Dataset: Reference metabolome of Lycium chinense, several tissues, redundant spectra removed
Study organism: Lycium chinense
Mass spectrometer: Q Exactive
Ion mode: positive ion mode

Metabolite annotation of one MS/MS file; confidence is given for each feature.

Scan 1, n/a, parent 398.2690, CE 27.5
398.269   100 C25H36NO3+ (precursor); 380.259   16 C25H34NO2+ (H2O lost)
306.206   4; 260.165   8 C16H22NO2+
209.132   4 C16H17+; 194.118   11 C11H16NO2+
178.086   7 C10H12NO2+; 173.133   5 C13H17+
168.102   25 C9H14NO2+; 157.102   7 C12H13+
148.112   9 C10H14N+; 145.101   14 C11H13+
143.085   6 C11H11+; 133.101   7 C10H13+
131.086   10 C10H11+; 128.071   7 C6H10NO2+
122.097   4 C8H12N+; 121.101   5 C9H13+
120.081   4 C8H10N+; 119.086   20 C9H11+
117.070   5 C9H9+; 116.071   7 C5H10NO2+
114.055   7 C5H8NO2+; 107.086   7 C8H11+
105.070   15 C8H9+; 100.076   4 C5H10NO+
96.081   3 C6H10N+; 95.086   4 C7H11+
95.050   6 C6H7O+; 93.070   9 C7H9+
91.055   8 C7H7+; 81.071   6 C6H9+
79.055   6 C6H7+; 70.066   19 C4H8N+
68.050   4 C4H6N+; 67.055   3 C5H7+
What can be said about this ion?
The ion is C25H36NO3+.

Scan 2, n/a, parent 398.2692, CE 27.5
398.269   100 C25H36NO3+ (precursor); 380.259   87 C25H34NO2+ (H2O lost)
260.165   51 C16H22NO2+; 209.133   7 C16H17+
194.118   11 C11H16NO2+; 178.087   15 C10H12NO2+
173.133   8 C13H17+; 168.102   70 C9H14NO2+
157.101   8 C12H13+; 148.113   6 C10H14N+
147.117   13 C11H15+; 145.101   50 C11H13+
143.086   10 C11H11+; 133.101   13 C10H13+
131.086   16 C10H11+; 130.078   7
129.071   6 C10H9+; 128.071   15 C6H10NO2+
122.097   11 C8H12N+; 121.102   10 C9H13+
119.086   65 C9H11+; 117.070   16 C9H9+
116.071   14 C5H10NO2+; 114.055   14 C5H8NO2+
108.082   6 C7H10N+; 107.086   9 C8H11+
105.070   41 C8H9+; 100.076   10 C5H10NO+
95.050   31 C6H7O+; 93.071   12 C7H9+
91.055   20 C7H7+; 81.071   8 C6H9+
79.055   8 C6H7+; 70.066   35 C4H8N+
68.050   9 C4H6N+; 67.055   7 C5H7+
What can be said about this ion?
The ion is C25H36NO3+.

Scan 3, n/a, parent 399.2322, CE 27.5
399.232   100 C28H31O2+ (precursor); 381.221   10
289.159   72 C21H21O+; 287.143   9 C21H19O+
274.135   23 C20H18O+•; 263.143   12 C19H19O+
261.128   19 C19H17O+; 259.112   10 C19H15O+
249.128   10 C18H17O+; 247.112   10 C18H15O+
246.104   11 C18H14O+•; 245.133   21 C19H17+
245.096   10 C18H13O+; 237.128   11 C17H17O+
235.112   40 C17H15O+; 234.104   8 C17H14O+•
231.117   12 C18H15+; 230.109   10 C18H14+•
223.112   10 C16H15O+; 222.104   10 C16H14O+•
221.096   8 C16H13O+; 215.086   8 C17H11+
205.101   7 C16H13+; 177.127   15 C12H17O+
175.112   9 C12H15O+; 171.080   16 C12H11O+
163.112   8 C11H15O+; 149.096   8 C10H13O+
137.096   20 C9H13O+; 135.081   8 C9H11O+
121.101   11 C9H13+; 119.086   9 C9H11+
109.102   8 C8H13+; 107.086   8 C8H11+
105.070   11 C8H9+; 95.086   8 C7H11+
Annotation?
Best ion formula, uncertain: C28H31O2+.

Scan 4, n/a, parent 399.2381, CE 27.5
250.094   6; 219.174   100 C15H23O+
201.164   7 C15H21+; 163.112   7 C11H15O+
161.132   4 C12H17+; 159.117   7 C12H15+
145.101   7 C11H13+; 137.096   17 C9H13O+
136.062   7; 135.117   27 C10H15+
135.081   11 C9H11O+; 123.117   7 C9H15+
123.081   5 C8H11O+; 121.102   9 C9H13+
119.086   4 C9H11+; 111.081   8 C7H11O+
109.102   22 C8H13+; 109.065   5 C7H9O+
107.086   14 C8H11+; 105.070   5 C8H9+
97.065   4; 97.029   9 C5H5O2+
95.086   7 C7H11+; 93.070   24 C7H9+
91.055   5 C7H7+; 86.097   4
85.065   4 C5H9O+; 85.029   8 C4H5O2+
81.071   9 C6H9+; 79.055   4
72.082   5; 70.066   8
69.071   5 C5H9+; 69.034   18 C4H5O+
67.055   7 C5H7+; 55.055   4
What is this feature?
C21H35O7+; most likely C21H34O7 as [M+H]+. No structure assigned. Class: Prenol lipids.

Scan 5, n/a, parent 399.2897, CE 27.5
399.290   100 C26H39O3+ (precursor); 381.279   35 C26H37O2+ (H2O lost)
295.242   19 C22H31+; 281.227   16 C21H29+
269.227   17 C20H29+; 213.164   14 C16H21+
211.148   14 C16H19+; 199.149   20 C15H19+
183.117   21 C14H15+; 173.133   17 C13H17+
171.117   18 C13H15+; 169.101   16 C13H13+
161.133   12 C12H17+; 159.117   29 C12H15+
157.102   26 C12H13+; 147.117   19 C11H15+
145.101   35 C11H13+; 143.086   17 C11H11+
135.117   16 C10H15+; 133.101   30 C10H13+
131.086   24 C10H11+; 121.101   27 C9H13+
119.086   57 C9H11+; 109.102   36 C8H13+
107.086   36 C8H11+; 105.070   44 C8H9+
95.086   52 C7H11+; 95.050   12 C6H7O+
93.070   38 C7H9+; 91.055   15 C7H7+
81.071   56 C6H9+; 79.055   21 C6H7+
73.029   12 C3H5O2+; 69.071   18 C5H9+
67.055   24 C5H7+; 55.055   13 C4H7+
Best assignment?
The ion is C26H39O3+.

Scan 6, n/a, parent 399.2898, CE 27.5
399.290   100 C26H39O3+ (precursor); 381.280   28 C26H37O2+ (H2O lost)
363.268   13; 295.240   13
281.226   18; 269.228   16 C20H29+
225.165   13 C17H21+; 213.164   14 C16H21+
211.149   17 C16H19+; 199.149   15 C15H19+
183.117   12 C14H15+; 173.133   17 C13H17+
171.117   19 C13H15+; 169.101   14 C13H13+
161.133   11 C12H17+; 159.117   31 C12H15+
157.101   21 C12H13+; 147.117   20 C11H15+
145.101   25 C11H13+; 143.086   15 C11H11+
135.117   18 C10H15+; 133.102   25 C10H13+
131.086   21 C10H11+; 121.102   26 C9H13+
119.086   45 C9H11+; 109.102   36 C8H13+
107.086   42 C8H11+; 105.070   43 C8H9+
95.086   51 C7H11+; 93.071   38 C7H9+
91.055   23 C7H7+; 81.071   48 C6H9+
79.055   18 C6H7+; 69.071   14 C5H9+
67.055   26 C5H7+; 55.055   17 C4H7+
Best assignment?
The ion is C26H39O3+.

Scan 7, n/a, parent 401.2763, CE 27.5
302.208   1; 270.181   7 C13H24N3O3+
245.187   6 C12H25N2O3+; 242.187   1
225.160   2; 213.081   1
171.113   4 C8H15N2O2+; 157.097   4 C7H13N2O2+
143.118   10 C7H15N2O+; 132.102   2
129.102   2; 115.087   6 C5H11N2O+
98.061   4 C5H8NO+; 86.097   100 C5H12N+
84.081   2; 75.056   2
72.082   22 C4H10N+; 70.066   4 C4H8N+
69.071   6 C5H9+; 56.050   1
55.055   4
What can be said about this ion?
C19H37N4O5+; most likely C19H36N4O5 as [M+H]+. No structure assigned. Class: Polypeptides.

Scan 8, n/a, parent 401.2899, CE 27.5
383.280   16 C22H39O5+ (H2O lost); 239.237   25 C16H31O+
217.196   9 C16H25+; 149.133   8 C11H17+
147.117   5 C11H15+; 145.101   5 C11H13+
137.133   10 C10H17+; 127.039   33 C6H7O3+
123.117   18 C9H15+; 121.102   10 C9H13+
119.086   10 C9H11+; 111.117   7 C8H15+
109.102   40 C8H13+; 109.029   30 C6H5O2+
107.086   11 C8H11+; 105.071   7 C8H9+
99.045   9 C5H7O2+; 97.102   16 C7H13+
97.029   25 C5H5O2+; 95.086   84 C7H11+
93.071   10 C7H9+; 85.102   38 C6H13+
85.029   46 C4H5O2+; 83.086   35 C6H11+
81.071   59 C6H9+; 81.034   63 C5H5O+
79.055   7 C6H7+; 71.086   71 C5H11+
71.050   5 C4H7O+; 69.071   28 C5H9+
69.034   48 C4H5O+; 67.055   38 C5H7+
57.071   100 C4H9+; 57.034   8 C3H5O+
55.055   21 C4H7+; 53.040   7 C4H5+
Identity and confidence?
The ion is C22H41O6+.
